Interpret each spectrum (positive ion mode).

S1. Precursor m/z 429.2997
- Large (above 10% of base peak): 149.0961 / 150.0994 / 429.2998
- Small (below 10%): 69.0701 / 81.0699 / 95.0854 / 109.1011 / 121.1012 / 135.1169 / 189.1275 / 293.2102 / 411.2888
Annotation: Tentative composition C27H41O4+. This ion alone may not settle the call. RT 321 s.
Annotated peaks: 81.0699 C6H9+; 95.0854 C7H11+; 109.1011 C8H13+; 149.0961 C10H13O+; 293.2102 C18H29O3+; 411.2888 C27H39O3+ (loss of H2O); 429.2998 precursor

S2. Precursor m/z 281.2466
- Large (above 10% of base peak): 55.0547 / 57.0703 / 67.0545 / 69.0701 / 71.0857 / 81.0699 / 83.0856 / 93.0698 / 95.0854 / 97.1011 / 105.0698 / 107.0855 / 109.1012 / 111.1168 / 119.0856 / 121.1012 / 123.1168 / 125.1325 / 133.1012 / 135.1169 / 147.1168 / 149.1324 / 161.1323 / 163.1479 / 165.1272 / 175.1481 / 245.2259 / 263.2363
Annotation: Composition C18H33O2+; not identified further. RT 321 s.
Annotated peaks: 55.0547 C4H7+; 57.0703 C4H9+; 67.0545 C5H7+; 69.0701 C5H9+; 71.0857 C5H11+; 81.0699 C6H9+; 83.0856 C6H11+; 93.0698 C7H9+; 95.0854 C7H11+; 97.1011 C7H13+; 105.0698 C8H9+; 107.0855 C8H11+; 109.1012 C8H13+; 111.1168 C8H15+; 119.0856 C9H11+; 121.1012 C9H13+; 123.1168 C9H15+; 125.1325 C9H17+; 133.1012 C10H13+; 135.1169 C10H15+; 147.1168 C11H15+; 149.1324 C11H17+; 163.1479 C12H19+; 165.1272 C11H17O+; 245.2259 C18H29+ (loss of 2 H2O); 263.2363 C18H31O+ (loss of H2O)

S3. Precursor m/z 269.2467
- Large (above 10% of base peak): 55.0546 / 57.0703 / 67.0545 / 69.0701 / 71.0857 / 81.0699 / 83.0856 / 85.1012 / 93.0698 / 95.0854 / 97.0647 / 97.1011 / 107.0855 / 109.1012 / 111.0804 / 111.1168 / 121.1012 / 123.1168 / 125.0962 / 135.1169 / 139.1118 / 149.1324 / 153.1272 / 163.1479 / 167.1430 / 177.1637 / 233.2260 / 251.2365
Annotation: Composition C17H33O2+; not identified further. RT 321 s.
Annotated peaks: 55.0546 C4H7+; 57.0703 C4H9+; 67.0545 C5H7+; 69.0701 C5H9+; 71.0857 C5H11+; 81.0699 C6H9+; 83.0856 C6H11+; 85.1012 C6H13+; 93.0698 C7H9+; 95.0854 C7H11+; 97.0647 C6H9O+; 97.1011 C7H13+; 107.0855 C8H11+; 109.1012 C8H13+; 111.0804 C7H11O+; 111.1168 C8H15+; 121.1012 C9H13+; 123.1168 C9H15+; 125.0962 C8H13O+; 135.1169 C10H15+; 139.1118 C9H15O+; 153.1272 C10H17O+; 167.1430 C11H19O+; 233.2260 C17H29+ (loss of 2 H2O); 251.2365 C17H31O+ (loss of H2O)
Possible structures for C17H34O3 [M+H-H2O]+ (probability): methyl 7-hydroxyhexadecanoate, CCCCCCCCCC(O)CCCCCC(=O)OC: 0.07; methyl 10-hydroxyhexadecanoate, CCCCCCC(O)CCCCCCCCC(=O)OC: 0.07; methyl 8-hydroxyhexadecanoate, CCCCCCCCC(O)CCCCCCC(=O)OC: 0.06; methyl 6-hydroxyhexadecanoate, CCCCCCCCCCC(O)CCCCC(=O)OC: 0.05; methyl 9-hydroxyhexadecanoate, CCCCCCCC(O)CCCCCCCC(=O)OC: 0.03; something else: 0.72

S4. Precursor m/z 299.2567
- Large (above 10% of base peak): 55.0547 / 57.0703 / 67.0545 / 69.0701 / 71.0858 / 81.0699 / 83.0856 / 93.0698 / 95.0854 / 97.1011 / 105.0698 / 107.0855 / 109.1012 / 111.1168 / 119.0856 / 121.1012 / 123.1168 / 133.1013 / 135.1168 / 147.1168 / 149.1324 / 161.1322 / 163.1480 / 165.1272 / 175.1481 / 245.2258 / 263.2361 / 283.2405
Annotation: Composition C18H35O3+; not identified further. RT 322 s.
Annotated peaks: 55.0547 C4H7+; 57.0703 C4H9+; 67.0545 C5H7+; 69.0701 C5H9+; 71.0858 C5H11+; 81.0699 C6H9+; 83.0856 C6H11+; 93.0698 C7H9+; 95.0854 C7H11+; 97.1011 C7H13+; 105.0698 C8H9+; 107.0855 C8H11+; 109.1012 C8H13+; 111.1168 C8H15+; 119.0856 C9H11+; 121.1012 C9H13+; 123.1168 C9H15+; 133.1013 C10H13+; 135.1168 C10H15+; 147.1168 C11H15+; 149.1324 C11H17+; 161.1322 C12H17+; 163.1480 C12H19+; 245.2258 C18H29+ (loss of 3 H2O); 263.2361 C18H31O+ (loss of 2 H2O)

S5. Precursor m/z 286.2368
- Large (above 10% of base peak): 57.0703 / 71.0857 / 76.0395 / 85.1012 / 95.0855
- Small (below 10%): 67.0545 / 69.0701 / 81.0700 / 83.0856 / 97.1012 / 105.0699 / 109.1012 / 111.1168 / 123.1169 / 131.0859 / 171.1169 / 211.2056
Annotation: Formula C16H31NO3, ion [M+H]+. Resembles Gly-C14:0 (CCCCCCCCCCCCCC(=O)NCC(=O)O) but not peak for peak; possibly an isomer. Branching and double-bond position are not determined by this spectrum. RT 322 s.
Annotated peaks: 57.0703 C4H9+; 67.0545 C5H7+; 69.0701 C5H9+; 71.0857 C5H11+; 76.0395 C2H6NO2+; 81.0700 C6H9+; 83.0856 C6H11+; 85.1012 C6H13+; 95.0855 C7H11+; 97.1012 C7H13+; 109.1012 C8H13+; 111.1168 C8H15+; 123.1169 C9H15+

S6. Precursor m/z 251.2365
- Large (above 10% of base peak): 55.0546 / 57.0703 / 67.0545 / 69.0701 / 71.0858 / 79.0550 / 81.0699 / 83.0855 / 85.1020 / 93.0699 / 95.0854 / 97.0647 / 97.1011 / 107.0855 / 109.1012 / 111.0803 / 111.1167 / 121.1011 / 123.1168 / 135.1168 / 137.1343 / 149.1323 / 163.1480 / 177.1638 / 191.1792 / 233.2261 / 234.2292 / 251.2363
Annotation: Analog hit: FA 18:1 | [M+H-H2O]+ | delta -14.0157 | -CH2. 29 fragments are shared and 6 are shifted. That gives C17H31O+. Possibly an in-source product of S3. RT 323 s.
Annotated peaks: 55.0546 C4H7+; 57.0703 C4H9+; 67.0545 C5H7+; 69.0701 C5H9+; 71.0858 C5H11+; 79.0550 C6H7+; 81.0699 C6H9+; 83.0855 C6H11+; 85.1020 C6H13+; 93.0699 C7H9+; 95.0854 C7H11+; 97.0647 C6H9O+; 97.1011 C7H13+; 107.0855 C8H11+; 109.1012 C8H13+; 111.0803 C7H11O+; 111.1167 C8H15+; 121.1011 C9H13+; 123.1168 C9H15+; 135.1168 C10H15+; 149.1323 C11H17+; 163.1480 C12H19+ (loss of C5H12O); 177.1638 C13H21+ (loss of C4H10O); 191.1792 C14H23+ (loss of C3H8O); 233.2261 C17H29+ (loss of H2O); 251.2363 precursor

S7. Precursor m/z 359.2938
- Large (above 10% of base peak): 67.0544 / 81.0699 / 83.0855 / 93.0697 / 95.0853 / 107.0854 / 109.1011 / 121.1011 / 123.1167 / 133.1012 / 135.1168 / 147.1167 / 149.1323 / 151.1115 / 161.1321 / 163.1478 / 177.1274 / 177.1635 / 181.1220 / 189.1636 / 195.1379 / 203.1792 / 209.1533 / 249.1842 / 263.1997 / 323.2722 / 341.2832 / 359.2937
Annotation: Composition C24H39O2+; not identified further. RT 324 s.
Annotated peaks: 67.0544 C5H7+; 81.0699 C6H9+; 83.0855 C6H11+; 93.0697 C7H9+; 95.0853 C7H11+; 107.0854 C8H11+; 109.1011 C8H13+; 121.1011 C9H13+; 123.1167 C9H15+; 133.1012 C10H13+; 135.1168 C10H15+; 147.1167 C11H15+; 149.1323 C11H17+; 151.1115 C10H15O+; 161.1321 C12H17+; 163.1478 C12H19+; 177.1274 C12H17O+; 177.1635 C13H21+; 181.1220 C11H17O2+; 189.1636 C14H21+; 195.1379 C12H19O2+; 203.1792 C15H23+; 209.1533 C13H21O2+; 249.1842 C16H25O2+; 263.1997 C17H27O2+ (loss of C7H12); 323.2722 C24H35+ (loss of 2 H2O); 341.2832 C24H37O+ (loss of H2O); 359.2937 precursor

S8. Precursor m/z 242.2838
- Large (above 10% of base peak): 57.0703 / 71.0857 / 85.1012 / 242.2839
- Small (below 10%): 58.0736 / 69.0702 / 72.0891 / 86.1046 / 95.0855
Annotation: Composition C16H36N+; not identified further. RT 326 s.
Annotated peaks: 57.0703 C4H9+; 71.0857 C5H11+; 85.1012 C6H13+; 242.2839 precursor

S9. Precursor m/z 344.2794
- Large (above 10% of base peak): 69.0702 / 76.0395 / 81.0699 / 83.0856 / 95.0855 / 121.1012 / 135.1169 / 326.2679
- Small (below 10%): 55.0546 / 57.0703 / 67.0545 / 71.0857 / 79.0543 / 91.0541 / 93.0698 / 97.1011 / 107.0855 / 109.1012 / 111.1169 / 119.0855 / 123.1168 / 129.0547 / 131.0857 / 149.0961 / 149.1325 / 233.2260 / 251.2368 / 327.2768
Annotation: Composition C19H38NO4+; not identified further. Class: Carboxylic acids and derivatives. RT 326 s.
Annotated peaks: 55.0546 C4H7+; 57.0703 C4H9+; 67.0545 C5H7+; 69.0702 C5H9+; 71.0857 C5H11+; 76.0395 C2H6NO2+; 79.0543 C6H7+; 81.0699 C6H9+; 83.0856 C6H11+; 93.0698 C7H9+; 95.0855 C7H11+; 97.1011 C7H13+; 107.0855 C8H11+; 109.1012 C8H13+; 119.0855 C9H11+; 121.1012 C9H13+; 123.1168 C9H15+; 131.0857 C10H11+; 135.1169 C10H15+; 149.0961 C10H13O+; 149.1325 C11H17+; 233.2260 C17H29+; 251.2368 C17H31O+ (loss of C2H7NO3); 326.2679 C19H36NO3+ (loss of H2O)

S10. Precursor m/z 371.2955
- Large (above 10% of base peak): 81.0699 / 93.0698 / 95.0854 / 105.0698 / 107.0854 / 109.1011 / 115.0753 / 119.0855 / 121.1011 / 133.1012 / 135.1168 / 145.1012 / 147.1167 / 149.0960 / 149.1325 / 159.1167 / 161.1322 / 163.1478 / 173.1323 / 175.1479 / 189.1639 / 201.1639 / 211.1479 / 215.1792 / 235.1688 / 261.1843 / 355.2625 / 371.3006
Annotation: Not annotated. RT 326 s.

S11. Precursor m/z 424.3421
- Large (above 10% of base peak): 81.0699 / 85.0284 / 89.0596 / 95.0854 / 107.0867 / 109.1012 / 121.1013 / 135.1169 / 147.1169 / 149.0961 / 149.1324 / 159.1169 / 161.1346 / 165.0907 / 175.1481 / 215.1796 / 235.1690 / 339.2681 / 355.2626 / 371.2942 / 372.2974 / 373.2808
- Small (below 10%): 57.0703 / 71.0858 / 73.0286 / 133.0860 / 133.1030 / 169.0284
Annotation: Composition C25H46NO4+; not identified further. RT 327 s.
Annotated peaks: 57.0703 C4H9+; 71.0858 C5H11+; 73.0286 C3H5O2+; 81.0699 C6H9+; 85.0284 C4H5O2+; 95.0854 C7H11+; 107.0867 C8H11+; 109.1012 C8H13+; 121.1013 C9H13+; 135.1169 C10H15+; 147.1169 C11H15+; 149.0961 C10H13O+; 149.1324 C11H17+; 159.1169 C12H15+; 165.0907 C10H13O2+; 175.1481 C13H19+; 215.1796 C16H23+; 235.1690 C15H23O2+; 339.2681 C24H35O+ (loss of CH11NO3); 371.2942 C25H39O2+ (loss of 2 H2O + NH3)

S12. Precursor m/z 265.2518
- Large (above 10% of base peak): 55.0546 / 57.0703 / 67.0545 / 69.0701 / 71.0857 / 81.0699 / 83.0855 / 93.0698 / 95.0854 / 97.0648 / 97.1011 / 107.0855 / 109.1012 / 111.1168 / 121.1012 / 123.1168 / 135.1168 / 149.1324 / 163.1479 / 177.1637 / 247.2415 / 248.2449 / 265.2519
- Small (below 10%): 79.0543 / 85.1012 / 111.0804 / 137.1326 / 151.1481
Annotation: Composition C18H33O+; not identified further. Class: Fatty Acyls. RT 328 s.
Annotated peaks: 55.0546 C4H7+; 57.0703 C4H9+; 67.0545 C5H7+; 69.0701 C5H9+; 71.0857 C5H11+; 79.0543 C6H7+; 81.0699 C6H9+; 83.0855 C6H11+; 85.1012 C6H13+; 93.0698 C7H9+; 95.0854 C7H11+; 97.0648 C6H9O+; 97.1011 C7H13+; 107.0855 C8H11+; 109.1012 C8H13+; 111.0804 C7H11O+; 111.1168 C8H15+; 121.1012 C9H13+; 123.1168 C9H15+; 135.1168 C10H15+; 137.1326 C10H17+; 149.1324 C11H17+; 151.1481 C11H19+; 163.1479 C12H19+; 177.1637 C13H21+ (loss of C5H12O); 247.2415 C18H31+ (loss of H2O); 265.2519 precursor

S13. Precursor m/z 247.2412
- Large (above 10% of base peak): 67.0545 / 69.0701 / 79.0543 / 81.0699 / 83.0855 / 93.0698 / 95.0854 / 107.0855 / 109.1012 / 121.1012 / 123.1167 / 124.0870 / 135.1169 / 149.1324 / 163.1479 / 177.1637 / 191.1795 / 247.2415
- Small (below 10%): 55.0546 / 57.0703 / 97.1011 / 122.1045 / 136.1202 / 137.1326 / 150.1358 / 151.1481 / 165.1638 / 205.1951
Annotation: Composition C18H31+; not identified further. RT 329 s.
Annotated peaks: 55.0546 C4H7+; 57.0703 C4H9+; 67.0545 C5H7+; 69.0701 C5H9+; 79.0543 C6H7+; 81.0699 C6H9+; 83.0855 C6H11+; 93.0698 C7H9+; 95.0854 C7H11+; 97.1011 C7H13+; 107.0855 C8H11+; 109.1012 C8H13+; 121.1012 C9H13+; 123.1167 C9H15+; 135.1169 C10H15+; 137.1326 C10H17+; 149.1324 C11H17+ (loss of C7H14); 151.1481 C11H19+ (loss of C7H12); 163.1479 C12H19+ (loss of C6H12); 165.1638 C12H21+ (loss of C6H10); 177.1637 C13H21+ (loss of C5H10); 191.1795 C14H23+ (loss of C4H8); 205.1951 C15H25+ (loss of C3H6); 247.2415 precursor

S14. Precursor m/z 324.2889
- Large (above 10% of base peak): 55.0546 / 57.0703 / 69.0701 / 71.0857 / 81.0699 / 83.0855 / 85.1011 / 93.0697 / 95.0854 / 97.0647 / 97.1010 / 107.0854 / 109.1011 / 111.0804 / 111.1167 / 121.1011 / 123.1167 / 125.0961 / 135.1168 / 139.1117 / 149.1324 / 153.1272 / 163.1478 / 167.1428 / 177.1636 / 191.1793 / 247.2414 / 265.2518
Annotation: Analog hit: FA 18:1 amide | [M+H]+ | delta +42.0106 | +C2H2O. (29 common, 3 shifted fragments) Likely C20H37NO2, observed as [M+H]+. Suggests an acetyl group added. The scaffold is a hypothesis. RT 329 s.
Annotated peaks: 55.0546 C4H7+; 57.0703 C4H9+; 69.0701 C5H9+; 71.0857 C5H11+; 81.0699 C6H9+; 83.0855 C6H11+; 85.1011 C6H13+; 93.0697 C7H9+; 95.0854 C7H11+; 97.0647 C6H9O+; 97.1010 C7H13+; 107.0854 C8H11+; 109.1011 C8H13+; 111.0804 C7H11O+; 111.1167 C8H15+; 121.1011 C9H13+; 123.1167 C9H15+; 125.0961 C8H13O+; 135.1168 C10H15+; 139.1117 C9H15O+; 149.1324 C11H17+; 153.1272 C10H17O+; 163.1478 C12H19+; 167.1428 C11H19O+; 177.1636 C13H21+; 191.1793 C14H23+; 247.2414 C18H31+ (loss of C2H7NO2); 265.2518 C18H33O+ (loss of C2H5NO)

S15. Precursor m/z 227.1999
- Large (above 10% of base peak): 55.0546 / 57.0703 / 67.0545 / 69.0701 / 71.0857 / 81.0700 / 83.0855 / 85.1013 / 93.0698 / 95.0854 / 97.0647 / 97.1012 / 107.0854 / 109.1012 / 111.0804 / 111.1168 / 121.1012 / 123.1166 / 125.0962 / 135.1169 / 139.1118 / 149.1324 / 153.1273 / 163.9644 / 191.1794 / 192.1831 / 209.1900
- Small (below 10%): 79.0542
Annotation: Composition C14H27O2+; not identified further. RT 330 s.
Annotated peaks: 55.0546 C4H7+; 57.0703 C4H9+; 67.0545 C5H7+; 69.0701 C5H9+; 71.0857 C5H11+; 79.0542 C6H7+; 81.0700 C6H9+; 83.0855 C6H11+; 85.1013 C6H13+; 93.0698 C7H9+; 95.0854 C7H11+; 97.0647 C6H9O+; 97.1012 C7H13+; 107.0854 C8H11+; 109.1012 C8H13+; 111.0804 C7H11O+; 111.1168 C8H15+; 121.1012 C9H13+; 123.1166 C9H15+; 125.0962 C8H13O+; 139.1118 C9H15O+ (loss of C5H12O); 149.1324 C11H17+ (loss of C3H10O2); 153.1273 C10H17O+ (loss of C4H10O); 191.1794 C14H23+ (loss of 2 H2O); 209.1900 C14H25O+ (loss of H2O)

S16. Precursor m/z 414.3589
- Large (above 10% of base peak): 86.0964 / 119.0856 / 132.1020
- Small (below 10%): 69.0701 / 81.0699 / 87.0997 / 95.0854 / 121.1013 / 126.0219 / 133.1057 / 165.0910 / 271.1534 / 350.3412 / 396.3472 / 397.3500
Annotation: Composition C24H48NO4+; not identified further. RT 330 s.
Annotated peaks: 81.0699 C6H9+; 86.0964 C5H12N+; 95.0854 C7H11+; 119.0856 C9H11+; 132.1020 C6H14NO2+; 350.3412 C23H44NO+ (loss of CH2O2 + H2O); 396.3472 C24H46NO3+ (loss of H2O)

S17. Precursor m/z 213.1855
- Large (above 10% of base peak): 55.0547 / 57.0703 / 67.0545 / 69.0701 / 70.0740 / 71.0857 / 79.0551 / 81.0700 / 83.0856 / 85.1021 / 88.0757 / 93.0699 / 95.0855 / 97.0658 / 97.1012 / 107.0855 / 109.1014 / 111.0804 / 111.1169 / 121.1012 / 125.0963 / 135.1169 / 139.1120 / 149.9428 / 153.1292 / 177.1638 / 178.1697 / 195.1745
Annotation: Composition C13H25O2+; not identified further. RT 330 s.
Annotated peaks: 55.0547 C4H7+; 57.0703 C4H9+; 67.0545 C5H7+; 69.0701 C5H9+; 71.0857 C5H11+; 79.0551 C6H7+; 81.0700 C6H9+; 83.0856 C6H11+; 85.1021 C6H13+; 93.0699 C7H9+; 95.0855 C7H11+; 97.0658 C6H9O+; 97.1012 C7H13+; 107.0855 C8H11+; 109.1014 C8H13+; 111.0804 C7H11O+; 111.1169 C8H15+; 125.0963 C8H13O+ (loss of C5H12O); 135.1169 C10H15+ (loss of C3H10O2); 139.1120 C9H15O+ (loss of C4H10O); 177.1638 C13H21+ (loss of 2 H2O); 195.1745 C13H23O+ (loss of H2O)
Possible structures (probability): 13-Hydroxytridecanoic acid, O=C(O)CCCCCCCCCCCCO as [M+H-H2O]+: 0.04; delta-Tridecalactone, CCCCCCCCC1CCCC(=O)O1 as [M+H]+: 0.04; 8-hydroxytridecanoic acid, CCCCCC(O)CCCCCCC(=O)O as [M+H-H2O]+: 0.03; something else: 0.89

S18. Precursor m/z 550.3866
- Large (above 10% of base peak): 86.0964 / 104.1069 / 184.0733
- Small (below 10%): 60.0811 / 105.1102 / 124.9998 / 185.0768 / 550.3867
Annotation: Fragments are those of a lysophosphatidylcholine. Mass fits LPC 20:1, C28H56NO7P, as [M+H]+. Double-bond position and branching are not determined. RT 332 s.
Annotated peaks: 60.0811 C3H10N+; 86.0964 C5H12N+; 104.1069 C5H14NO+; 124.9998 C2H6O4P+; 184.0733 C5H15NO4P+; 550.3867 precursor

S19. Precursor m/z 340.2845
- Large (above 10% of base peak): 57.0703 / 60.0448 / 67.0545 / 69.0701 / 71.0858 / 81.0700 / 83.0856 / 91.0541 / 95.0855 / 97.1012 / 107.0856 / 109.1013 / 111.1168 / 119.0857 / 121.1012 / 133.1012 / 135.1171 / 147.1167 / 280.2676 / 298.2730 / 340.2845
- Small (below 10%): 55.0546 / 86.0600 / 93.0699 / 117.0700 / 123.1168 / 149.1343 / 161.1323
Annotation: Composition C20H38NO3+; not identified further. RT 333 s.
Annotated peaks: 55.0546 C4H7+; 57.0703 C4H9+; 60.0448 C2H6NO+; 67.0545 C5H7+; 69.0701 C5H9+; 71.0858 C5H11+; 81.0700 C6H9+; 83.0856 C6H11+; 86.0600 C4H8NO+; 91.0541 C7H7+; 93.0699 C7H9+; 95.0855 C7H11+; 97.1012 C7H13+; 107.0856 C8H11+; 109.1013 C8H13+; 111.1168 C8H15+; 117.0700 C9H9+; 119.0857 C9H11+; 121.1012 C9H13+; 123.1168 C9H15+; 133.1012 C10H13+; 135.1171 C10H15+; 147.1167 C11H15+; 161.1323 C12H17+; 298.2730 C18H36NO2+ (loss of C2H2O); 340.2845 precursor

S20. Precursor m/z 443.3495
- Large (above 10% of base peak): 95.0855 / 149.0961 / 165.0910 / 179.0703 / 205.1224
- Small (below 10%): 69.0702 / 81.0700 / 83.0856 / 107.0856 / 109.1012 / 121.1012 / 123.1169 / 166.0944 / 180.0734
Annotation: Composition C29H47O3+; not identified further. Class: Prenol lipids. RT 334 s.
Annotated peaks: 69.0702 C5H9+; 81.0700 C6H9+; 95.0855 C7H11+; 109.1012 C8H13+; 121.1012 C9H13+; 123.1169 C9H15+; 149.0961 C10H13O+; 165.0910 C10H13O2+; 179.0703 C10H11O3+; 205.1224 C13H17O2+
Possible structures (probability): 13'-carboxy-alpha-tocopherol, Cc1c(C)c2c(c(C)c1O)CCC(C)(CCCC(C)CCCC(C)CCCC(C)C(=O)O)O2 as [M+H-H2O]+: 0.14; CC(C)=CCCC(C)=CCCC(C)=CCCC(C)(O)CCc1c(C)c(O)c(C)c(C)c1O as [M+H]+: 0.13; something else: 0.73

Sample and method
Species: Mus musculus
Instrument: Q-Exactive
Preparation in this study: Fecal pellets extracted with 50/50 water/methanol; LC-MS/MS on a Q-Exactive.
Genotype: LDLR knockout
Dose: 4 weeks
Treatment: room air control
Setting: On counter
Medium: high-fat diet
Material: feces
Time: collection 8
Cage: 11
Extract: 50/50 water/methanol
Latitude and longitude as deposited: 32.84 N, 117.26 W
Data set: Mouse Fecal Metabolites
